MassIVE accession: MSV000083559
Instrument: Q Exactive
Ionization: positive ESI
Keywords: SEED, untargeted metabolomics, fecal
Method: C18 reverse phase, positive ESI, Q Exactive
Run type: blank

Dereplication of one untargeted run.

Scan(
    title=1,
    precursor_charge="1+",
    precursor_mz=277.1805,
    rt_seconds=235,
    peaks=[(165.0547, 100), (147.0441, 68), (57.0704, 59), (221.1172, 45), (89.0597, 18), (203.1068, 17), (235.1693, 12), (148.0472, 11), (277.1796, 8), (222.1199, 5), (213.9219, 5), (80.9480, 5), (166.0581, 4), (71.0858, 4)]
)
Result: Ion formula C17H25O3+; adduct and structure open. Likely class: Cinnamic acids and derivatives.
Peak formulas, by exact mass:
57.0704 = C4H9+
71.0858 = C5H11+
147.0441 = C9H7O2+
165.0547 = C9H9O3+
203.1068 = C13H15O2+ loss of C4H10O
221.1172 = C13H17O3+ loss of C4H8
235.1693 = C15H23O2+ loss of C2H2O
277.1796 = C17H25O3+ precursor

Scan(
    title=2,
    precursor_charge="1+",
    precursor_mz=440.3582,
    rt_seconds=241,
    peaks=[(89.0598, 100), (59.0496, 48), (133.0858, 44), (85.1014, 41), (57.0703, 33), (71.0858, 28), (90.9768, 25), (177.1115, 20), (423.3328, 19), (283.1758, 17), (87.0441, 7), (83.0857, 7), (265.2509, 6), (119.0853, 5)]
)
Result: Ion C22H50NO7+, likely [M+NH4]+ of C22H46O7; structure open. Likely class: Organooxygen compounds.
Peak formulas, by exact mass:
57.0703 = C4H9+
59.0496 = C3H7O+
71.0858 = C5H11+
83.0857 = C6H11+
85.1014 = C6H13+
87.0441 = C4H7O2+
89.0598 = C4H9O2+
119.0853 = C9H11+
133.0858 = C6H13O3+
177.1115 = C8H17O4+
283.1758 = C12H27O7+
423.3328 = C22H47O7+ loss of NH3
Structure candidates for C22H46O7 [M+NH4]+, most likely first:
CCCCCCCCCCOCCOCCOCCOCCOCCOCCO, p=0.44
CC(C)CCCCCCCOCCOCCOCCOCCOCCOCCO, p=0.07
none of these, p=0.49

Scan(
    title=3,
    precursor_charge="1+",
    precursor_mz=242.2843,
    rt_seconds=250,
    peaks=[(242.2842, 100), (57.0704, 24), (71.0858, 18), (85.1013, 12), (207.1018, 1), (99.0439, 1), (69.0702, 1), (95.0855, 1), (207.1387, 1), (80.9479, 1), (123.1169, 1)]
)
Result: Ion formula C16H36N+; adduct and structure open. Likely class: Organonitrogen compounds.
Peak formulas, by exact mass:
57.0704 = C4H9+
69.0702 = C5H9+
71.0858 = C5H11+
85.1013 = C6H13+
242.2842 = C16H36N+ precursor

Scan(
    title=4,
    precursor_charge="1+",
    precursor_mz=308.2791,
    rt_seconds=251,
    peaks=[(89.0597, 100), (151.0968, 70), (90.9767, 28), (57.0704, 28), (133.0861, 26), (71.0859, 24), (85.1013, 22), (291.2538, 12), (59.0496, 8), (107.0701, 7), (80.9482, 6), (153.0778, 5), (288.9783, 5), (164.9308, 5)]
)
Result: Ion C16H38NO4+, likely [M+NH4]+ of C16H34O4; structure open. Likely class: Organooxygen compounds.
Peak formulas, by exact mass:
57.0704 = C4H9+
59.0496 = C3H7O+
71.0859 = C5H11+
85.1013 = C6H13+
107.0701 = C4H11O3+
151.0968 = C6H15O4+
291.2538 = C16H35O4+ loss of NH3
Structure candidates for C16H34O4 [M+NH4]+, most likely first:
2-[2-(2-decoxyethoxy)ethoxy]ethanol, CCCCCCCCCCOCCOCCOCCO, p=0.49
2-[2-[2-(8-methylnonoxy)ethoxy]ethoxy]ethanol, CC(C)CCCCCCCOCCOCCOCCO, p=0.14
2-[2-[2-(3-methylnonoxy)ethoxy]ethoxy]ethanol, CCCCCCC(C)CCOCCOCCOCCO, p=0.06
2-[2-[2-(7-methylnonoxy)ethoxy]ethoxy]ethanol, CCC(C)CCCCCCOCCOCCOCCO, p=0.04
none of these, p=0.27

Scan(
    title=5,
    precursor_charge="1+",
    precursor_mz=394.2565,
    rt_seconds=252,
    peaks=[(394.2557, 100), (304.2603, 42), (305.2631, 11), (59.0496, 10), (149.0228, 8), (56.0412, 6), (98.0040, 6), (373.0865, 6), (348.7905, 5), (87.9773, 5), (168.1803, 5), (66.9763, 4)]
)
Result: No annotation.

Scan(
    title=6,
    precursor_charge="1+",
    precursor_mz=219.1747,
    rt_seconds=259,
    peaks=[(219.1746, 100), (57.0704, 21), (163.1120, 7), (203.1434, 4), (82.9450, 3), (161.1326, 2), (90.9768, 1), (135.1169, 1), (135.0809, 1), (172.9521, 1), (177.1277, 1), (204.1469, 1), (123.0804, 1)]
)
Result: Ion C15H23O+, likely [M+H]+ of C15H22O; structure open.
Peak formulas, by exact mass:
57.0704 = C4H9+
123.0804 = C8H11O+ loss of C7H12
135.0809 = C9H11O+ loss of C6H12
135.1169 = C10H15+ loss of C5H8O
161.1326 = C12H17+ loss of C3H6O
163.1120 = C11H15O+ loss of C4H8
177.1277 = C12H17O+ loss of C3H6
203.1434 = C14H19O+ loss of CH4
219.1746 = C15H23O+ precursor
Structure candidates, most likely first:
3,5-Di-tert-butylbenzaldehyde, CC(C)(C)c1cc(C=O)cc(C(C)(C)C)c1 as [M+H]+, p=0.37
3,5-Di-tert-butyl-4-hydroxybenzyl alcohol, CC(C)(C)c1cc(CO)cc(C(C)(C)C)c1O as [M+H-H2O]+, p=0.05
none of these, p=0.58

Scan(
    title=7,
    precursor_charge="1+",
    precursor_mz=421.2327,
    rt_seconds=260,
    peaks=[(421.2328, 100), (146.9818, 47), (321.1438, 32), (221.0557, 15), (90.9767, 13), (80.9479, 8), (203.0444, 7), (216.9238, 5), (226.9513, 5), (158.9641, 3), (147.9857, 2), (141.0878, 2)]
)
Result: Ion C18H39NaO7P+, likely [M+Na]+ of C18H39O7P; structure open. Likely class: Organic phosphoric acids and derivatives.
Peak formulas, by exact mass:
141.0878 = C6H14NaO2+
146.9818 = C2H5NaO4P+
203.0444 = C6H13NaO4P+
221.0557 = C6H15NaO5P+
321.1438 = C12H27NaO6P+
421.2328 = C18H39NaO7P+ precursor
Structure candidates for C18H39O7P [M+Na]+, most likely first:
Tri(butoxyethyl)phosphate, CCCCOCCOP(=O)(OCCOCCCC)OCCOCCCC, p=0.12
none of these, p=0.88

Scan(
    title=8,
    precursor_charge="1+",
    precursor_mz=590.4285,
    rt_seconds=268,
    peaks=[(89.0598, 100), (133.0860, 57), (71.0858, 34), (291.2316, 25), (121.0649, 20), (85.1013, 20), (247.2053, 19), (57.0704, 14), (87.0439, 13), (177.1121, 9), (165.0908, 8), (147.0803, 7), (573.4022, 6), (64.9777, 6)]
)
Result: Ion C31H60NO9+, likely [M+NH4]+ of C31H56O9; structure open.
Peak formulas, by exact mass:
57.0704 = C4H9+
71.0858 = C5H11+
85.1013 = C6H13+
87.0439 = C4H7O2+
121.0649 = C8H9O+
147.0803 = C10H11O+
165.0908 = C10H13O2+
247.2053 = C17H27O+
291.2316 = C19H31O2+
573.4022 = C31H57O9+ loss of NH3
Structure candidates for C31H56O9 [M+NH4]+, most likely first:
CCCCCCCCCc1ccc(OCCOCCOCCOCCOCCOCCOCCOCCO)cc1, p=0.42
CCCCCCC(C)(C)c1ccc(OCCOCCOCCOCCOCCOCCOCCOCCO)cc1, p=0.07
CCC(C)CCC(CC)c1ccc(OCCOCCOCCOCCOCCOCCOCCOCCO)cc1, p=0.03
none of these, p=0.48

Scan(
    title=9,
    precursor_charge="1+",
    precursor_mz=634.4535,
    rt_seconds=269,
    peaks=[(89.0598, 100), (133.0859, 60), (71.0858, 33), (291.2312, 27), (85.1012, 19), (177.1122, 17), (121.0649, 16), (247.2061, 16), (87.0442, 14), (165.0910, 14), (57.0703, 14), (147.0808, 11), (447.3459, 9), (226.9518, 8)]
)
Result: Nonoxynol-9, C33H60O10, [M+NH4]+, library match (level 2). SMILES CCCCCCCCCc1ccc(OCCOCCOCCOCCOCCOCCOCCOCCOCCO)cc1.
Peak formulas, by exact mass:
57.0703 = C4H9+ (piece *CCCC)
71.0858 = C5H11+ (piece *CCCCC)
85.1012 = C6H13+ (piece *CCCCCC)
87.0442 = C4H7O2+
89.0598 = C4H9O2+ (piece *CCOCCO)
121.0649 = C8H9O+
133.0859 = C6H13O3+ (piece *CCOCCOCCO)
147.0808 = C10H11O+
165.0910 = C10H13O2+
177.1122 = C8H17O4+ (piece *CCOCCOCCOCCO)
247.2061 = C17H27O+ (piece *CCOc1ccc(CCCCCCCCC)cc1)
291.2312 = C19H31O2+ (piece *CCOCCOc1ccc(CCCCCCCCC)cc1)

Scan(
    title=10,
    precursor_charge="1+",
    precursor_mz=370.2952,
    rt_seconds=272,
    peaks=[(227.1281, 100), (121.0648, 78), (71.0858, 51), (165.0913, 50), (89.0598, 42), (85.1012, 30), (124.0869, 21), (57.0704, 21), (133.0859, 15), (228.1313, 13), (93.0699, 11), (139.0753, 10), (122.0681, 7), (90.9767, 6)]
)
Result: Ion C21H40NO4+, likely [M+NH4]+ of C21H36O4; structure open. Likely class: Phenol ethers.
Peak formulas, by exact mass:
57.0704 = C4H9+
71.0858 = C5H11+
85.1012 = C6H13+
93.0699 = C7H9+
121.0648 = C8H9O+
139.0753 = C8H11O2+
165.0913 = C10H13O2+
227.1281 = C12H19O4+
Structure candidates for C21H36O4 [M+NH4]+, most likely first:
CCCCCCC(C)(C)c1ccc(OCCOCCOCCO)cc1, p=0.30
none of these, p=0.70

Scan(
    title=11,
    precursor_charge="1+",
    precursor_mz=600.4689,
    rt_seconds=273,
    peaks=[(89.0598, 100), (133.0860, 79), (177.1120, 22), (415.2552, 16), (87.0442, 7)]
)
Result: Polidocanol, CCCCCCCCCCCCOCCOCCOCCOCCOCCOCCOCCOCCOCCO or a close isomer (C30H62O10, [M+NH4]+). Likely class: Organooxygen compounds.
Peak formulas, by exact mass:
87.0442 = C4H7O2+
89.0598 = C4H9O2+
133.0860 = C6H13O3+
177.1120 = C8H17O4+
415.2552 = C18H39O10+
Structure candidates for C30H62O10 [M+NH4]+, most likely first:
Polidocanol, CCCCCCCCCCCCOCCOCCOCCOCCOCCOCCOCCOCCOCCO, p=0.43
none of these, p=0.57

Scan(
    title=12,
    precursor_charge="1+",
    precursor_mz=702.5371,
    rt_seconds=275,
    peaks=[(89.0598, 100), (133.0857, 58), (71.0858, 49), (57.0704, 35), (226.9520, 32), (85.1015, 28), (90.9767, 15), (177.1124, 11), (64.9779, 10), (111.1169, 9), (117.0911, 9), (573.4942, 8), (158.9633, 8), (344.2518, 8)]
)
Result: Ion C35H76NO12+, likely [M+NH4]+ of C35H72O12; structure open. Likely class: Organooxygen compounds.
Peak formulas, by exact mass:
57.0704 = C4H9+
71.0858 = C5H11+
85.1015 = C6H13+
89.0598 = C4H9O2+
111.1169 = C8H15+
117.0911 = C6H13O2+
133.0857 = C6H13O3+
177.1124 = C8H17O4+
Structure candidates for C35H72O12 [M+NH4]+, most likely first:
CCCCCCCCCCCCCOCCOCCOCCOCCOCCOCCOCCOCCOCCOCCOCCO, p=0.30
CC(C)CCCCCCCCCCOCCOCCOCCOCCOCCOCCOCCOCCOCCOCCOCCO, p=0.08
none of these, p=0.62

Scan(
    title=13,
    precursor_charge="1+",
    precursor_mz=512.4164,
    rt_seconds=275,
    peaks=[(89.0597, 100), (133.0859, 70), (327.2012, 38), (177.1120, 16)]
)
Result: Ion C26H58NO8+, likely [M+NH4]+ of C26H54O8; structure open. Likely class: Organooxygen compounds.
Peak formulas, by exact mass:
89.0597 = C4H9O2+
133.0859 = C6H13O3+
177.1120 = C8H17O4+
327.2012 = C14H31O8+
Structure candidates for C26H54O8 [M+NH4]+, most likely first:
Dodecylheptaglycol, CCCCCCCCCCCCOCCOCCOCCOCCOCCOCCOCCO, p=0.30
CCCCCCCCCCC(C)OCCOCCOCCOCCOCCOCCOCCO (in silico), p=0.05
none of these, p=0.65

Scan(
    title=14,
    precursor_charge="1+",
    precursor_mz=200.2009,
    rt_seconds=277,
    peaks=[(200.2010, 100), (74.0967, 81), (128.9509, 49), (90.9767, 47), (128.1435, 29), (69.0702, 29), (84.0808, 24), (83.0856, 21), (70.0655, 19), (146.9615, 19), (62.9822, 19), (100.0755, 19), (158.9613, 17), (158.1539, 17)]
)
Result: Ion formula C12H26NO+; adduct and structure open.
Peak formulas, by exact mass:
69.0702 = C5H9+
70.0655 = C4H8N+
74.0967 = C4H12N+
83.0856 = C6H11+
84.0808 = C5H10N+
100.0755 = C5H10NO+
128.1435 = C8H18N+ loss of C4H8O
158.1539 = C9H20NO+ loss of C3H6
200.2010 = C12H26NO+ precursor

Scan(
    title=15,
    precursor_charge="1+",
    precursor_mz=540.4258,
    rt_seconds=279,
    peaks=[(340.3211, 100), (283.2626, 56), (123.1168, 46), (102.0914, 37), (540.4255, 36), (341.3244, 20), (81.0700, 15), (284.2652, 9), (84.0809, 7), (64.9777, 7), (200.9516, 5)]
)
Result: Ion C31H58NO6+, likely [M+H]+ of C31H57NO6; structure open. Likely class: Fatty Acyls.
Peak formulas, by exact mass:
81.0700 = C6H9+
84.0809 = C5H10N+
102.0914 = C5H12NO+
123.1168 = C9H15+
283.2626 = C18H35O2+
340.3211 = C21H42NO2+
540.4255 = C31H58NO6+ precursor
Structure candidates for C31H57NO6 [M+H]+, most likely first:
CCCCCCCCCCCCCCCC(=O)OCCN1C(C)(C)CC(OC(=O)CCC(=O)O)CC1(C)C (in silico), p=0.23
none of these, p=0.77

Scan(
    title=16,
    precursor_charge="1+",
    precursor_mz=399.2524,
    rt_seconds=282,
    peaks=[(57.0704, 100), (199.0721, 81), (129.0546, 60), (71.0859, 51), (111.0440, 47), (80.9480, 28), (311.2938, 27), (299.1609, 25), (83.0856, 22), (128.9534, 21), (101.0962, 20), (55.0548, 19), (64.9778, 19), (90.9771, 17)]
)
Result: Best structure, with high confidence: Tri(butoxyethyl)phosphate, CCCCOCCOP(=O)(OCCOCCCC)OCCOCCCC (C18H39O7P, [M+H]+). Likely class: Organic phosphoric acids and derivatives.
Peak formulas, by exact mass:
55.0548 = C4H7+
57.0704 = C4H9+ (piece *CCCC)
71.0859 = C5H11+
83.0856 = C6H11+
101.0962 = C6H13O+ (piece *CCOCCCC)
111.0440 = C6H7O2+
129.0546 = C6H9O3+
199.0721 = C6H16O5P+
299.1609 = C12H28O6P+ (piece *OP(=O)(OCCOCCCC)OCCOCCCC)
Structure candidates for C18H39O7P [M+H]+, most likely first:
Tri(butoxyethyl)phosphate, CCCCOCCOP(=O)(OCCOCCCC)OCCOCCCC, p=0.95
none of these, p=0.05

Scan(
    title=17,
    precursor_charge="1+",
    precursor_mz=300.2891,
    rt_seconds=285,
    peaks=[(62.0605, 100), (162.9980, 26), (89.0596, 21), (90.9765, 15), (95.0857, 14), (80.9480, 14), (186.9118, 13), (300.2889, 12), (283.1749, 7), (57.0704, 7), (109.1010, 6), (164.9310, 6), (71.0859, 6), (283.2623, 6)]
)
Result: Level 3: NAE 16:0 | C18H37NO2 | [M+H]+. Branching and the place of the chain on the backbone are not determined.
Peak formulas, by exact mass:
57.0704 = C4H9+
62.0605 = C2H8NO+
71.0859 = C5H11+
95.0857 = C7H11+
109.1010 = C8H13+
283.2623 = C18H35O2+ loss of NH3
300.2889 = C18H38NO2+ precursor

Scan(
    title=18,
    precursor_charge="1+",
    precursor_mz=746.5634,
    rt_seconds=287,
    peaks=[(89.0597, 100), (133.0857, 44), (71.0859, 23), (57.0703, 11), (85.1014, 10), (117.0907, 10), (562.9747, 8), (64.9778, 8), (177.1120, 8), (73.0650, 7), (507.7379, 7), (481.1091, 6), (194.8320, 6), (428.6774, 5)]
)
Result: Ion C37H80NO13+, likely [M+NH4]+ of C37H76O13; structure open.
Peak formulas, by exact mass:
57.0703 = C4H9+
71.0859 = C5H11+
73.0650 = C4H9O+
85.1014 = C6H13+
89.0597 = C4H9O2+
117.0907 = C6H13O2+
133.0857 = C6H13O3+
177.1120 = C8H17O4+
Structure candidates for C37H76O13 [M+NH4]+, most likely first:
CCCCCCCCCCCCCOCCOCCOCCOCCOCCOCCOCCOCCOCCOCCOCCOCCO, p=0.30
CC(C)CCCCCCCCCCOCCOCCOCCOCCOCCOCCOCCOCCOCCOCCOCCOCCO, p=0.06
none of these, p=0.64

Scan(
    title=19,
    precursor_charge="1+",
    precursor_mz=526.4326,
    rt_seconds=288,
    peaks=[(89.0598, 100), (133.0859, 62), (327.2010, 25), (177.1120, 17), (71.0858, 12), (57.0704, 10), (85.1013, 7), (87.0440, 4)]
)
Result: Ion C27H60NO8+, likely [M+NH4]+ of C27H56O8; structure open. Likely class: Organooxygen compounds.
Peak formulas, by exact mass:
57.0704 = C4H9+
71.0858 = C5H11+
85.1013 = C6H13+
87.0440 = C4H7O2+
327.2010 = C14H31O8+
Structure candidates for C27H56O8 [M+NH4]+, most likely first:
CCCCCCCCCCCCCOCCOCCOCCOCCOCCOCCOCCO, p=0.19
CCCCCCCCCCCC(C)OCCOCCOCCOCCOCCOCCOCCO (in silico), p=0.10
none of these, p=0.71

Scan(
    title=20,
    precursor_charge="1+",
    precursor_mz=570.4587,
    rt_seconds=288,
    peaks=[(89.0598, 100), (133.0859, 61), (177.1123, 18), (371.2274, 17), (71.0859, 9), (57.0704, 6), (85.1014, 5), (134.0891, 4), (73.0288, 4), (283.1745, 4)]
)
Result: Ion C29H64NO9+, likely [M+NH4]+ of C29H60O9; structure open. Likely class: Organooxygen compounds.
Peak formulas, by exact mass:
57.0704 = C4H9+
71.0859 = C5H11+
73.0288 = C3H5O2+
85.1014 = C6H13+
89.0598 = C4H9O2+
133.0859 = C6H13O3+
177.1123 = C8H17O4+
283.1745 = C12H27O7+
371.2274 = C16H35O9+
Structure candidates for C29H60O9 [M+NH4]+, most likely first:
CCCCCCCCCCCC(C)OCCOCCOCCOCCOCCOCCOCCOCCO, p=0.26
CCCCCCCCCCCCCOCCOCCOCCOCCOCCOCCOCCOCCO, p=0.14
CCCCCCCCCCC(CC)OCCOCCOCCOCCOCCOCCOCCOCCO (in silico), p=0.04
CCCCCCC(CCCCCC)OCCOCCOCCOCCOCCOCCOCCOCCO (in silico), p=0.03
none of these, p=0.53

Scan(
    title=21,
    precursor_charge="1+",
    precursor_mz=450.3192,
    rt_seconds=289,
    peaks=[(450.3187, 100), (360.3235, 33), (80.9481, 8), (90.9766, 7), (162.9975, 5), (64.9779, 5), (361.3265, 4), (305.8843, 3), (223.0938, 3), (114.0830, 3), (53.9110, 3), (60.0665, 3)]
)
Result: Unassigned.

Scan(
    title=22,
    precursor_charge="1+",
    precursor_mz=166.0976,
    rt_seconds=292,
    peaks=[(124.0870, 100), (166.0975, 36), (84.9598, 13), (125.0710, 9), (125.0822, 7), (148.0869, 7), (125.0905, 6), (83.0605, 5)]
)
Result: Ion formula C8H12N3O+; adduct and structure open.
Peak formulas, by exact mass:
83.0605 = C4H7N2+ loss of C4H5NO
124.0870 = C6H10N3+ loss of C2H2O
125.0710 = C6H9N2O+ loss of C2H3N
148.0869 = C8H10N3+ loss of H2O
166.0975 = C8H12N3O+ precursor

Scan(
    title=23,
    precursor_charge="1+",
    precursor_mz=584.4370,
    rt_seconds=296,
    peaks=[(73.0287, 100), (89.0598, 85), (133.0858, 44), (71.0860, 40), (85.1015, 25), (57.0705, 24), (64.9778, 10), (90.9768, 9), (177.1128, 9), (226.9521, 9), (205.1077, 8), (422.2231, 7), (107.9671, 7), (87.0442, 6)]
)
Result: Ion C29H62NO10+, likely [M+NH4]+ of C29H58O10; structure open. Likely class: Carboxylic acids and derivatives.
Peak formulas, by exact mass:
57.0705 = C4H9+
71.0860 = C5H11+
73.0287 = C3H5O2+
85.1015 = C6H13+
87.0442 = C4H7O2+
89.0598 = C4H9O2+
133.0858 = C6H13O3+
177.1128 = C8H17O4+
205.1077 = C9H17O5+
Structure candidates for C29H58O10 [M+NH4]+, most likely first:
CCCCCCCCCCCC1OCC(COCCOCCOCCOCCOCCOCCOCCO)O1, p=0.07
CCCCCCCCCCCCOCCOCCOCCOCCOCCOCCOCCOCCOC=O (in silico), p=0.06
CCCCCCCCCCOCCOCCOCCOCCOCCOCCOCCOCCC(=O)OCC, p=0.04
none of these, p=0.83

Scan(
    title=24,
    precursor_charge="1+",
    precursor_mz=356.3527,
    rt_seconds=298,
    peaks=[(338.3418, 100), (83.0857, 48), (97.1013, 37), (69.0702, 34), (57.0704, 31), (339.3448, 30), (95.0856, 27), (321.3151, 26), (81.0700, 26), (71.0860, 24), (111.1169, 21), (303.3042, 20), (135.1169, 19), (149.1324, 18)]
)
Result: Ion formula C22H46NO2+; adduct and structure open.
Peak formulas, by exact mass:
57.0704 = C4H9+
69.0702 = C5H9+
71.0860 = C5H11+
81.0700 = C6H9+
83.0857 = C6H11+
95.0856 = C7H11+
97.1013 = C7H13+
111.1169 = C8H15+
135.1169 = C10H15+
149.1324 = C11H17+
303.3042 = C22H39+ loss of 2 H2O + NH3
321.3151 = C22H41O+ loss of H2O + NH3
338.3418 = C22H44NO+ loss of H2O

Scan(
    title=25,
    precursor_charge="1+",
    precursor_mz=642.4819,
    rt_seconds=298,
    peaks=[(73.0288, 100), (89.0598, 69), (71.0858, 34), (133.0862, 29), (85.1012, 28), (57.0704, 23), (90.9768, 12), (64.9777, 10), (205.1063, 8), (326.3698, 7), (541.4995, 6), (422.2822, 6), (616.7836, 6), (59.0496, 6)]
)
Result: Ion C32H68NO11+, likely [M+NH4]+ of C32H64O11; structure open.
Peak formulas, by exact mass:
57.0704 = C4H9+
59.0496 = C3H7O+
71.0858 = C5H11+
73.0288 = C3H5O2+
85.1012 = C6H13+
89.0598 = C4H9O2+
133.0862 = C6H13O3+
205.1063 = C9H17O5+
Structure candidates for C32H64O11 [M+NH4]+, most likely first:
CCCCCCCCCCCCCOCCOCCOCCOCCOCCOCCOCCOCCOCCOC=O (in silico), p=0.15
CCCCCCCCCCCCCOCCOCCOCCOCCOCCOCCOCCOCCOCCC(=O)O, p=0.05
none of these, p=0.80

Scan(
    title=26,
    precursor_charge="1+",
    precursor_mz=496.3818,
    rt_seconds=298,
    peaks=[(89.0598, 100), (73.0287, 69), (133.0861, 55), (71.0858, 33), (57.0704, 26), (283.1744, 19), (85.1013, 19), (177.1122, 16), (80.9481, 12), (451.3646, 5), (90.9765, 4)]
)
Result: Ion C25H54NO8+, likely [M+NH4]+ of C25H50O8; structure open. Likely class: Carboxylic acids and derivatives.
Peak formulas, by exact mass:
57.0704 = C4H9+
71.0858 = C5H11+
73.0287 = C3H5O2+
85.1013 = C6H13+
89.0598 = C4H9O2+
133.0861 = C6H13O3+
177.1122 = C8H17O4+
283.1744 = C12H27O7+
451.3646 = C24H51O7+ loss of CH3NO
Structure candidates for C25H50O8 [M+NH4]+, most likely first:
CCCCCCCCCCCCOCCOCCOCCOCCOCCOCCOC=O (in silico), p=0.18
none of these, p=0.82

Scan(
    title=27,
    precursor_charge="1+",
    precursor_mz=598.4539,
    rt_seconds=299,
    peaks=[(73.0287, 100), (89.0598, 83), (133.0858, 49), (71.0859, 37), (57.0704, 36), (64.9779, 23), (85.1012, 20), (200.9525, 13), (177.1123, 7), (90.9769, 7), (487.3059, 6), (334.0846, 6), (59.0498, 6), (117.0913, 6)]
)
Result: Ion C30H64NO10+, likely [M+NH4]+ of C30H60O10; structure open. Likely class: Carboxylic acids and derivatives.
Peak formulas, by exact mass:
57.0704 = C4H9+
59.0498 = C3H7O+
71.0859 = C5H11+
73.0287 = C3H5O2+
85.1012 = C6H13+
89.0598 = C4H9O2+
117.0913 = C6H13O2+
133.0858 = C6H13O3+
177.1123 = C8H17O4+
Structure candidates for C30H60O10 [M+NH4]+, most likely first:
CCCCCCCCCCCCCOCCOCCOCCOCCOCCOCCOCCOCCOC=O (in silico), p=0.18
CCCCCCCCCCCCCOCCOCCOCCOCCOCCOCCOCCOCCC(=O)O, p=0.04
none of these, p=0.78

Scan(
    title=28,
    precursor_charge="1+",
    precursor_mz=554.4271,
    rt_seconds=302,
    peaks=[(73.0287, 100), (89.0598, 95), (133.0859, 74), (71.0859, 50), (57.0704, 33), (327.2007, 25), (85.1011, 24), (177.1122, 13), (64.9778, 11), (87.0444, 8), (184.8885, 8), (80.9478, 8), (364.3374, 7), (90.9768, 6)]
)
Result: Ion C28H60NO9+, likely [M+NH4]+ of C28H56O9; structure open.
Peak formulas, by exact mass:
57.0704 = C4H9+
71.0859 = C5H11+
73.0287 = C3H5O2+
85.1011 = C6H13+
87.0444 = C4H7O2+
89.0598 = C4H9O2+
133.0859 = C6H13O3+
177.1122 = C8H17O4+
327.2007 = C14H31O8+
Structure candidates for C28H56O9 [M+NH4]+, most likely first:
CCCCCCCCCCCCCC(=O)OCCOCCOCCOCCOCCOCCOCCO, p=0.25
none of these, p=0.75

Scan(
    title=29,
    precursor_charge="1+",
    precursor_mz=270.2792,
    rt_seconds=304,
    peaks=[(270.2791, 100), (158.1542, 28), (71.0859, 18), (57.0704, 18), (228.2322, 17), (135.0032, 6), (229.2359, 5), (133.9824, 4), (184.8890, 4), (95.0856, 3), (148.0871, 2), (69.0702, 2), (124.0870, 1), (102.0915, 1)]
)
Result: Ion C17H36NO+, likely [M+H]+ of C17H35NO; structure open.
Peak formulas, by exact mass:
57.0704 = C4H9+
69.0702 = C5H9+
71.0859 = C5H11+
95.0856 = C7H11+
102.0915 = C5H12NO+
158.1542 = C9H20NO+
228.2322 = C14H30NO+ loss of C3H6
270.2791 = C17H36NO+ precursor

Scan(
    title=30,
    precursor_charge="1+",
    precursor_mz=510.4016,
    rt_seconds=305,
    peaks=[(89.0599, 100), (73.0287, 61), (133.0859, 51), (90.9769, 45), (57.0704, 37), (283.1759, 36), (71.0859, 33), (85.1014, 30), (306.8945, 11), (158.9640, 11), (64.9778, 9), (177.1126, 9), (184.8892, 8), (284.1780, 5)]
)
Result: Ion C26H56NO8+, likely [M+NH4]+ of C26H52O8; structure open. Likely class: Carboxylic acids and derivatives.
Peak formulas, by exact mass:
57.0704 = C4H9+
71.0859 = C5H11+
73.0287 = C3H5O2+
85.1014 = C6H13+
89.0599 = C4H9O2+
133.0859 = C6H13O3+
177.1126 = C8H17O4+
283.1759 = C12H27O7+
Structure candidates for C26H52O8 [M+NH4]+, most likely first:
CCCCCCCCCCCCCOCCOCCOCCOCCOCCOCCOC=O (in silico), p=0.05
CCCCCCCCCCCCCC(=O)OCCOCCOCCOCCOCCOCCO, p=0.05
none of these, p=0.90

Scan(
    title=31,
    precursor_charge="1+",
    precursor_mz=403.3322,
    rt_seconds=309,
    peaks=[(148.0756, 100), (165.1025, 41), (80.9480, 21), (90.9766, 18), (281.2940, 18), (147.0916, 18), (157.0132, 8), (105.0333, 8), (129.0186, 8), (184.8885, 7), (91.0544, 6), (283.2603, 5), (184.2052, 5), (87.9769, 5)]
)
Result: Ion C25H43N2O2+, likely [M+H]+ of C25H42N2O2; structure open. Likely class: Benzene and substituted derivatives.
Peak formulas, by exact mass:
91.0544 = C7H7+
105.0333 = C7H5O+
147.0916 = C9H11N2+
148.0756 = C9H10NO+
165.1025 = C9H13N2O+
184.2052 = C12H26N+
281.2940 = C18H37N2+

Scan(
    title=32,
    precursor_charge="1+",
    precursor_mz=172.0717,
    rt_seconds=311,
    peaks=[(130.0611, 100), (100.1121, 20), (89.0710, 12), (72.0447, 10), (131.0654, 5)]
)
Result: Ion C6H10N3O3+, likely [M+H]+ of C6H9N3O3; structure open.
Peak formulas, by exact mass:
72.0447 = C3H6NO+
89.0710 = C3H9N2O+ loss of C3HNO2
130.0611 = C4H8N3O2+ loss of C2H2O

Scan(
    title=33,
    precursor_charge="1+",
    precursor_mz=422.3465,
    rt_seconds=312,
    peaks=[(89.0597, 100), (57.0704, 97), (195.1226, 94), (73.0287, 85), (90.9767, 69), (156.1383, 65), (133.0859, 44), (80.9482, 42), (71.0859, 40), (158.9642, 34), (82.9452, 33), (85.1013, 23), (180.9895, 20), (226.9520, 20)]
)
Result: Ion formula C22H48NO6+; adduct and structure open. Likely class: Carboxylic acids and derivatives.
Peak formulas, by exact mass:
57.0704 = C4H9+
71.0859 = C5H11+
73.0287 = C3H5O2+
85.1013 = C6H13+
156.1383 = C9H18NO+
195.1226 = C8H19O5+
